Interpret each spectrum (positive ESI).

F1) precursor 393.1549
DOMINANT (over 50%): 175.0389 [C10H7O3+], 231.1020 [C14H15O3+] | MINOR (4 to 15%): 176.0428, 232.1066, 229.0849 [C14H13O3+] | TRACE (up to 4%): 127.0394, 86.0949, 393.1512 [C20H25O8+ precursor], 147.0444, 189.0557, 120.0797, 279.1734, 233.1102
Interpretation: Likely formula C20H24O8 ([M+H]+, ion C20H25O8+). Likely class: Coumarins and derivatives. tR 2.8 min.
Candidates for C20H24O8 [M+H]+, with the chance of each: CC(C)=CCc1cc2ccc(=O)oc2cc1OC1OC(CO)C(O)C(O)C1O, p=14%; CC(C)=CCc1c(OC2(O)C(CO)OCC(O)C2O)ccc2ccc(=O)oc12, p=7%; CC(C)=CCc1ccc2oc(=O)c(OC3OC(CO)C(O)C(O)C3O)cc2c1, p=5%; CC(C)=CCc1c(OC2OC(CO)C(O)C(O)C2O)ccc2ccc(=O)oc12, p=4%; other, p=70%

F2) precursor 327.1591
DOMINANT (over 50%): 327.1592 [C20H23O4+ precursor] | MINOR (4 to 15%): 271.0977 [C16H15O4+ (C4H8 lost)], 239.0704 [C15H11O3+ (C5H12O lost)], 285.1129 [C17H17O4+ (C3H6 lost)], 297.1103 [C18H17O4+ (C2H6 lost)], 241.0508 [C14H9O4+ (C6H14 lost)], 255.0657 [C15H11O4+ (C5H12 lost)] | TRACE (up to 4%): 253.0843 [C16H13O3+ (C4H10O lost)], 259.0968 [C15H15O4+ (C5H8 lost)], 155.0860 [C12H11+], 203.0326 [C11H7O4+], 217.0475, 211.0769, 272.1005
Interpretation: Likely formula C20H22O4 ([M+H]+, ion C20H23O4+). tR 3.4 min.
Candidates for C20H22O4 [M+H]+, with the chance of each: Dentatin, C=CC(C)(C)c1c2c(c(OC)c3ccc(=O)oc13)C=CC(C)(C)O2, p=29%; C=CC(C)(C)c1c(OC)c2c(c3ccc(=O)oc13)OC(C)(C)C=C2, p=17%; other, p=54%

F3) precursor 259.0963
DOMINANT (over 50%): 259.0966 [C15H15O4+ precursor] | MAJOR (15 to 50%): 229.0498 [C13H9O4+ (C2H6 lost)] | MINOR (4 to 15%): 227.0694 [C14H11O3+ (CH4O lost)], 201.0537 [C12H9O3+ (C3H6O lost)], 205.0489 [C11H9O4+ (C4H6 lost)], 189.0549 [C11H9O3+ (C4H6O lost)] | TRACE (up to 4%): 217.0495 [C12H9O4+ (C3H6 lost)], 244.0728 [C14H12O4+•], 230.0517, 243.0652 [C14H11O4+ (CH4 lost)], 213.0562, 203.0339 [C11H7O4+ (C4H8 lost)], 173.0606 [C11H9O2+ (C4H6O2 lost)], 202.0856
Interpretation: Composition C15H15O4+; not identified further. Likely class: Coumarins and derivatives. tR 3.2 min.

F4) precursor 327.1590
DOMINANT (over 50%): 327.1592 [C20H23O4+ precursor] | MAJOR (15 to 50%): 271.0961 [C16H15O4+ (C4H8 lost)], 239.0700 [C15H11O3+ (C5H12O lost)], 285.1126 [C17H17O4+ (C3H6 lost)] | MINOR (4 to 15%): 297.1117 [C18H17O4+ (C2H6 lost)], 241.0491 [C14H9O4+ (C6H14 lost)], 259.0986, 211.0755 [C14H11O2+], 255.0655 [C15H11O4+ (C5H12 lost)], 286.1190 [C17H18O4+•], 287.0441, 240.0753, 217.0493 [C12H9O4+], 203.0342 [C11H7O4+]
Interpretation: Likely formula C20H22O4 ([M+H]+, ion C20H23O4+). tR 2.9 min.
Candidates for C20H22O4 [M+H]+, with the chance of each: Dentatin, C=CC(C)(C)c1c2c(c(OC)c3ccc(=O)oc13)C=CC(C)(C)O2, p=29%; C=CC(C)(C)c1c(OC)c2c(c3ccc(=O)oc13)OC(C)(C)C=C2, p=17%; other, p=54%

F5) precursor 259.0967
DOMINANT (over 50%): 259.0970 [C15H15O4+ precursor] | MAJOR (15 to 50%): 229.0493 [C13H9O4+ (C2H6 lost)] | MINOR (4 to 15%): 227.0709 [C14H11O3+ (CH4O lost)], 205.0501 [C11H9O4+ (C4H6 lost)], 201.0541 [C12H9O3+ (C3H6O lost)], 217.0502 [C12H9O4+ (C3H6 lost)], 189.0536 [C11H9O3+ (C4H6O lost)], 244.0728 [C14H12O4+•] | TRACE (up to 4%): 230.0535, 213.0544 [C13H9O3+ (C2H6O lost)], 161.0585, 243.0538, 203.0329 [C11H7O4+ (C4H8 lost)], 228.0724
Interpretation: Likely formula C15H14O4 ([M+H]+, ion C15H15O4+). Likely class: Coumarins and derivatives. tR 3.2 min.
Candidates for C15H14O4 [M+H]+, with the chance of each: Xanthoxyletin, COc1c2c(cc3oc(=O)ccc13)OC(C)(C)C=C2, p=24%; 5-Methoxyseselin, COc1cc2c(c3oc(=O)ccc13)C=CC(C)(C)O2, p=7%; other, p=69%

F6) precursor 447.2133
DOMINANT (over 50%): 134.0599 [C8H8NO+], 447.2130 | MAJOR (15 to 50%): 152.1073 [C9H14NO+] | MINOR (4 to 15%): 121.0643 [C8H9O+], 296.1158, 135.0629, 288.0887, 152.0705 [C8H10NO2+], 116.0488 [C8H6N+], 121.0286 [C7H5O2+] | TRACE (up to 4%): 273.0623, 297.1176, 153.1104
Interpretation: Likely formula C23H30N2O7 ([M+H]+, ion C23H31N2O7+). tR 2.6 min.
Candidates for C23H30N2O7 [M+H]+, with the chance of each: CNCCc1ccc(OC2OC(COC(=O)c3ccccc3NC)C(O)C(O)C2O)cc1 (in silico), p=18%; other, p=82%

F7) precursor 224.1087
DOMINANT (over 50%): 134.0597 [C8H8NO+ (C4H10S lost)], 121.0643 [C8H9O+] | MAJOR (15 to 50%): 135.0627 | MINOR (4 to 15%): 105.0343 [C7H5O+], 224.1089 [C12H18NOS+ precursor], 122.0685, 152.1067 [C9H14NO+ (C3H4S lost)], 106.0638, 116.0498 [C8H6N+], 106.0375 | TRACE (up to 4%): 93.0680, 91.0533, 77.0368, 152.0695
Interpretation: Composition C12H18NOS+; not identified further. tR 2.6 min.
Candidates for C12H17NOS [M+H]+, with the chance of each: S-butyl 2-(methylamino)benzenecarbothioate, CCCCSC(=O)c1ccccc1NC, p=12%; other, p=88%

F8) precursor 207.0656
DOMINANT (over 50%): 207.0662 [C11H11O4+ precursor], 175.0397 [C10H7O3+ (CH4O lost)] | MAJOR (15 to 50%): 119.0492 [C8H7O+ (C3H4O3 lost)], 147.0441 [C9H7O2+ (C2H4O2 lost)] | MINOR (4 to 15%): 91.0539 [C7H7+], 176.0437, 179.0710 [C10H11O3+ (CO lost)], 120.0510, 132.0203, 148.0483, 157.0387, 135.0423, 164.0507 | TRACE (up to 4%): 145.0286 [C9H5O2+ (C2H6O2 lost)]
Interpretation: Composition C11H11O4+; not identified further. Likely class: Cinnamic acids and derivatives. tR 2.7 min.

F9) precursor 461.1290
DOMINANT (over 50%): 213.0759 [C10H13O5+] | MAJOR (15 to 50%): 195.0650 [C10H11O4+] | MINOR (4 to 15%): 180.0412 [C9H8O4+•], 214.0796, 183.0286 [C8H7O5+], 198.0509, 163.0381 [C9H7O3+] | TRACE (up to 4%): 196.0694
Interpretation: Composition C19H25O13+; not identified further. Likely class: Organooxygen compounds. tR 2.8 min.

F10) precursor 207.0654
DOMINANT (over 50%): 207.0657 [C11H11O4+ precursor] | MINOR (4 to 15%): 151.0759 [C9H11O2+ (C2O2 lost)], 191.0335 [C10H7O4+ (CH4 lost)], 192.0412 [C10H8O4+•], 175.0400 [C10H7O3+ (CH4O lost)], 179.0698 [C10H11O3+ (CO lost)], 147.0450 [C9H7O2+ (C2H4O2 lost)], 163.0402 | TRACE (up to 4%): 176.0820, 148.0518 [C9H8O2+•], 164.0464, 136.0537, 119.0498 [C8H7O+ (C3H4O3 lost)], 179.1197
Interpretation: Composition C11H11O4+; not identified further. tR 2.8 min.

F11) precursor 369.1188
DOMINANT (over 50%): 207.0663 [C11H11O4+] | MAJOR (15 to 50%): 175.0389 [C10H7O3+], 351.1089 [C17H19O8+ (H2O lost)] | MINOR (4 to 15%): 369.1205 [C17H21O9+ precursor], 147.0441 [C9H7O2+], 208.0670, 119.0485 [C8H7O+] | TRACE (up to 4%): 352.1143, 176.0425, 179.0694, 81.0330, 225.0765, 309.0955
Interpretation: Composition C17H21O9+; not identified further. Likely class: Cinnamic acids and derivatives. tR 2.7 min.

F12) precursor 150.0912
DOMINANT (over 50%): 150.0912 [C9H12NO+ precursor] | MAJOR (15 to 50%): 118.0647 [C8H8N+ (CH4O lost)] | MINOR (4 to 15%): 121.0635, 135.0680 [C8H9NO+•] | TRACE (up to 4%): 119.0720 [C8H9N+•], 91.0542 [C7H7+ (C2H5NO lost)], 118.0426, 133.0658 [C9H9O+ (NH3 lost)], 117.0559, 123.0795 [C8H11O+ (HCN lost)], 105.0702
Interpretation: Composition C9H12NO+; not identified further. tR 3.2 min.

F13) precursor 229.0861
DOMINANT (over 50%): 229.0864 [C14H13O3+ precursor] | MINOR (4 to 15%): 175.0392 [C10H7O3+ (C4H6 lost)], 213.0547 [C13H9O3+ (CH4 lost)], 214.0621 [C13H10O3+•], 187.0398 [C11H7O3+ (C3H6 lost)] | TRACE (up to 4%): 159.0434 [C10H7O2+ (C4H6O lost)], 185.0604 [C12H9O2+ (C2H4O lost)], 131.0493 [C9H7O+ (C5H6O2 lost)], 211.0752 [C14H11O2+ (H2O lost)], 187.0749 [C12H11O2+ (C2H2O lost)], 186.0667 [C12H10O2+•], 201.0539 [C12H9O3+ (C2H4 lost)], 183.0804 [C13H11O+ (CH2O2 lost)], 147.0435 [C9H7O2+ (C5H6O lost)]
Interpretation: Likely formula C14H12O3 ([M+H]+, ion C14H13O3+). tR 2.5 min.
Candidates for C14H12O3 [M+H]+, with the chance of each: Seselin, CC1(C)C=Cc2c(ccc3ccc(=O)oc23)O1, p=19%; Xanthyletin, CC1(C)C=Cc2cc3ccc(=O)oc3cc2O1, p=11%; other, p=70%

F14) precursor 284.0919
DOMINANT (over 50%): 228.0658 [C13H10NO3+ (C3H4O lost)], 284.0924 [C16H14NO4+ precursor] | MAJOR (15 to 50%): 256.0605 [C14H10NO4+ (C2H4 lost)] | MINOR (4 to 15%): 229.0687, 257.0640 | TRACE (up to 4%): 186.0547
Interpretation: Composition C16H14NO4+; not identified further. tR 2.9 min.

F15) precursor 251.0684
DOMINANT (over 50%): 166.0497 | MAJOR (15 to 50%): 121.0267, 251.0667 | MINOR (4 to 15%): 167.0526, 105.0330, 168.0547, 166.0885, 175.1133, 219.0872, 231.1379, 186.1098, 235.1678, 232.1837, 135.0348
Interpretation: Not annotated. tR 3.3 min.

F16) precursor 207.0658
DOMINANT (over 50%): 207.0662 [C11H11O4+ precursor], 175.0393 [C10H7O3+ (CH4O lost)] | MAJOR (15 to 50%): 147.0440 [C9H7O2+ (C2H4O2 lost)], 119.0489 [C8H7O+ (C3H4O3 lost)] | MINOR (4 to 15%): 91.0540 [C7H7+], 176.0428, 179.0712 [C10H11O3+ (CO lost)] | TRACE (up to 4%): 157.0412, 132.0200, 149.0250, 148.0473, 164.0460, 135.0461, 120.0529
Interpretation: Composition C11H11O4+; not identified further. Likely class: Cinnamic acids and derivatives. tR 2.7 min.

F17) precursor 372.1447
DOMINANT (over 50%): 372.1448 [C20H22NO6+ precursor], 300.0885 [C16H14NO5+ (C4H8O lost)] | MAJOR (15 to 50%): 285.0636 [C15H11NO5+•], 354.0958 | MINOR (4 to 15%): 301.0894, 354.1335 [C20H20NO5+ (H2O lost)], 286.0685, 208.0697, 339.1115 | TRACE (up to 4%): 280.0586, 257.0693, 207.0651, 252.0664, 324.0900
Interpretation: Likely formula C20H21NO6 ([M+H]+, ion C20H22NO6+). Likely class: Quinolines and derivatives. tR 3.0 min.
Candidates for C20H21NO6 [M+H]+, with the chance of each: COc1c(O)c2c(c3c(=O)c4cccc(O)c4n(C)c13)OC(C)(C)C(O)C2, p=7%; COc1c2c(c(O)c3c(=O)c4cccc(O)c4n(C)c13)CC(C(C)(C)O)O2, p=6%; other, p=87%

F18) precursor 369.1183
DOMINANT (over 50%): 207.0654 [C11H11O4+] | MAJOR (15 to 50%): 175.0387 [C10H7O3+] | MINOR (4 to 15%): 147.0436 [C9H7O2+], 351.1086 [C17H19O8+ (H2O lost)], 369.1182 [C17H21O9+ precursor], 208.0699, 119.0496 [C8H7O+], 81.0326 [C5H5O+] | TRACE (up to 4%): 157.0391, 176.0452, 225.0759, 109.0284, 203.0707
Interpretation: Composition C17H21O9+; not identified further. Likely class: Cinnamic acids and derivatives. tR 2.7 min.

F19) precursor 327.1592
DOMINANT (over 50%): 327.1600 [C20H23O4+ precursor], 265.0843 [C17H13O3+ (C3H10O lost)] | MAJOR (15 to 50%): 325.1258, 239.0707 [C15H11O3+ (C5H12O lost)], 271.0962 [C16H15O4+ (C4H8 lost)], 285.1131 [C17H17O4+ (C3H6 lost)], 297.1124 [C18H17O4+ (C2H6 lost)] | MINOR (4 to 15%): 241.0502 [C14H9O4+ (C6H14 lost)], 255.0676, 259.0992, 253.0850 [C16H13O3+ (C4H10O lost)], 266.0864, 183.0813 [C13H11O+], 213.0551 [C13H9O3+]
Interpretation: Likely formula C20H22O4 ([M+H]+, ion C20H23O4+). tR 3.5 min.
Candidates for C20H22O4 [M+H]+, with the chance of each: Dentatin, C=CC(C)(C)c1c2c(c(OC)c3ccc(=O)oc13)C=CC(C)(C)O2, p=8%; C=CC(C)(C)c1c(OC)c2c(c3ccc(=O)oc13)OC(C)(C)C=C2, p=8%; other, p=84%

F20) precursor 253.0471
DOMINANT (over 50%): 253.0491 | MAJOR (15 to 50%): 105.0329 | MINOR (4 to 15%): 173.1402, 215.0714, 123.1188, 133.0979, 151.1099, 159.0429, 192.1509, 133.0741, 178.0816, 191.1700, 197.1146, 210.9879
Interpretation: No annotation. tR 3.0 min.

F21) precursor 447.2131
DOMINANT (over 50%): 134.0601 [C8H8NO+], 447.2137 [C23H31N2O7+ precursor] | MAJOR (15 to 50%): 152.1070 [C9H14NO+] | MINOR (4 to 15%): 121.0647 [C8H9O+], 135.0638, 296.1118 [C14H18NO6+] | TRACE (up to 4%): 152.0711, 116.0503, 122.0683, 288.0882
Interpretation: Likely formula C23H30N2O7 ([M+H]+, ion C23H31N2O7+). Likely class: Benzene and substituted derivatives. tR 2.6 min.
Candidates for C23H30N2O7 [M+H]+, with the chance of each: CNCCc1ccc(OC2OC(COC(=O)c3ccccc3NC)C(O)C(O)C2O)cc1 (in silico), p=18%; other, p=82%

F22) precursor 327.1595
DOMINANT (over 50%): 327.1612 [C20H23O4+ precursor] | MAJOR (15 to 50%): 239.0712 [C15H11O3+ (C5H12O lost)], 271.0971 [C16H15O4+ (C4H8 lost)], 285.1139 [C17H17O4+ (C3H6 lost)], 297.1114 [C18H17O4+ (C2H6 lost)] | MINOR (4 to 15%): 241.0490 [C14H9O4+ (C6H14 lost)], 259.0974 [C15H15O4+ (C5H8 lost)], 213.0538 [C13H9O3+], 217.0502 [C12H9O4+], 255.0653 [C15H11O4+ (C5H12 lost)], 183.0809 [C13H11O+] | TRACE (up to 4%): 211.0744 [C14H11O2+], 286.1204 [C17H18O4+•], 203.0353
Interpretation: Likely formula C20H22O4 ([M+H]+, ion C20H23O4+). tR 2.8 min.
Candidates for C20H22O4 [M+H]+, with the chance of each: Dentatin, C=CC(C)(C)c1c2c(c(OC)c3ccc(=O)oc13)C=CC(C)(C)O2, p=29%; C=CC(C)(C)c1c(OC)c2c(c3ccc(=O)oc13)OC(C)(C)C=C2, p=17%; other, p=54%

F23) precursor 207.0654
DOMINANT (over 50%): 207.0656 [C11H11O4+ precursor] | MINOR (4 to 15%): 191.0351 [C10H7O4+ (CH4 lost)], 175.0395 [C10H7O3+ (CH4O lost)], 151.0757 [C9H11O2+ (C2O2 lost)], 119.0497 [C8H7O+ (C3H4O3 lost)], 179.0702 [C10H11O3+ (CO lost)], 147.0446 [C9H7O2+ (C2H4O2 lost)], 192.0408, 163.0380 [C9H7O3+ (C2H4O lost)] | TRACE (up to 4%): 148.0508 [C9H8O2+•], 121.0651 [C8H9O+ (C3H2O3 lost)], 135.0445 [C8H7O2+ (C3H4O2 lost)], 178.0260 [C9H6O4+•], 136.0518 [C8H8O2+•]
Interpretation: Composition C11H11O4+; not identified further. tR 2.8 min.

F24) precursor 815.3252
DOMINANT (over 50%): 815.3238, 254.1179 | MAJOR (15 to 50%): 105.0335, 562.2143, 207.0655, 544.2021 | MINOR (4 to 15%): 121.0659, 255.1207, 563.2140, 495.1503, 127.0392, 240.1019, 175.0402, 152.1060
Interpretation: No confident match or formula. tR 2.7 min.

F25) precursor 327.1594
DOMINANT (over 50%): 327.1597 [C20H23O4+ precursor] | MAJOR (15 to 50%): 239.0702 [C15H11O3+ (C5H12O lost)], 271.0976 [C16H15O4+ (C4H8 lost)], 297.1127 [C18H17O4+ (C2H6 lost)] | MINOR (4 to 15%): 285.1104 [C17H17O4+ (C3H6 lost)], 241.0500 [C14H9O4+ (C6H14 lost)], 259.0964 [C15H15O4+ (C5H8 lost)], 255.0647 [C15H11O4+ (C5H12 lost)], 253.0860 [C16H13O3+ (C4H10O lost)], 217.0499 [C12H9O4+], 298.1150 | TRACE (up to 4%): 211.0750 [C14H11O2+], 213.0559 [C13H9O3+], 272.0970
Interpretation: Likely formula C20H22O4 ([M+H]+, ion C20H23O4+). tR 2.8 min.
Candidates for C20H22O4 [M+H]+, with the chance of each: Dentatin, C=CC(C)(C)c1c2c(c(OC)c3ccc(=O)oc13)C=CC(C)(C)O2, p=29%; C=CC(C)(C)c1c(OC)c2c(c3ccc(=O)oc13)OC(C)(C)C=C2, p=17%; other, p=54%

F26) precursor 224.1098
DOMINANT (over 50%): 134.0601 [C8H8NO+ (C4H10S lost)], 121.0643 [C8H9O+] | MAJOR (15 to 50%): 105.0345 [C7H5O+] | MINOR (4 to 15%): 224.1089 [C12H18NOS+ precursor], 116.0497 [C8H6N+], 135.0647, 152.1080 [C9H14NO+ (C3H4S lost)], 106.0640 [C7H8N+], 91.0544 [C7H7+], 122.0678, 79.0540 [C6H7+], 161.1348 | TRACE (up to 4%): 207.1382, 167.0719
Interpretation: Composition C12H18NOS+; not identified further. tR 2.6 min.
Candidates for C12H17NOS [M+H]+, with the chance of each: S-butyl 2-(methylamino)benzenecarbothioate, CCCCSC(=O)c1ccccc1NC, p=11%; other, p=89%

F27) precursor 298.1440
DOMINANT (over 50%): 147.0444 [C9H7O2+], 298.1444 [C18H20NO3+ precursor], 121.0647 [C8H9O+] | MINOR (4 to 15%): 119.0485 [C8H7O+], 152.1071 [C9H14NO+], 178.0864 [C10H12NO2+], 148.0467, 122.0677
Interpretation: Composition C18H20NO3+; not identified further. tR 3.5 min.

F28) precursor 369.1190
DOMINANT (over 50%): 207.0657 [C11H11O4+] | MAJOR (15 to 50%): 175.0393 [C10H7O3+], 351.1096 [C17H19O8+ (H2O lost)] | MINOR (4 to 15%): 369.1196 [C17H21O9+ precursor], 147.0443 [C9H7O2+], 208.0701, 119.0484 [C8H7O+] | TRACE (up to 4%): 352.1117, 81.0333
Interpretation: Composition C17H21O9+; not identified further. Likely class: Cinnamic acids and derivatives. tR 2.7 min.

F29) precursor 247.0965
DOMINANT (over 50%): 247.0964 [C14H15O4+ precursor], 175.0390 [C10H7O3+ (C4H8O lost)] | MINOR (4 to 15%): 229.0854 [C14H13O3+ (H2O lost)], 176.0420, 147.0434 [C9H7O2+], 201.0537 [C12H9O3+ (C2H6O lost)], 189.0545 [C11H9O3+ (C3H6O lost)], 187.0398 [C11H7O3+ (C3H8O lost)], 245.1175 | TRACE (up to 4%): 159.0441 [C10H7O2+ (C4H8O2 lost)], 158.0625, 190.0589, 119.0491 [C8H7O+], 230.0895
Interpretation: C14H14O4, [M+H]+: columbianetin or an isomer (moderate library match). CC(C)(O)C1Cc2c(ccc3ccc(=O)oc23)O1 The isomer Marmesin (CC(C)(O)C1Cc2cc3ccc(=O)oc3cc2O1) fits about as well. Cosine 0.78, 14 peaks. tR 3.3 min.

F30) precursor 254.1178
DOMINANT (over 50%): 105.0333 [C7H5O+] | MAJOR (15 to 50%): 254.1172 [C16H16NO2+ precursor] | MINOR (4 to 15%): 106.0371, 77.0379 [C6H5+]
Interpretation: Composition C16H16NO2+; not identified further. tR 3.1 min.

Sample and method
Organism: Citrus sinensis
Acquired on: maXis 4G
Preparation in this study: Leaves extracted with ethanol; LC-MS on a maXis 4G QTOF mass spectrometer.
Extract: ethanol
Material: leaf
Method: maXis 4G LC-MS
Data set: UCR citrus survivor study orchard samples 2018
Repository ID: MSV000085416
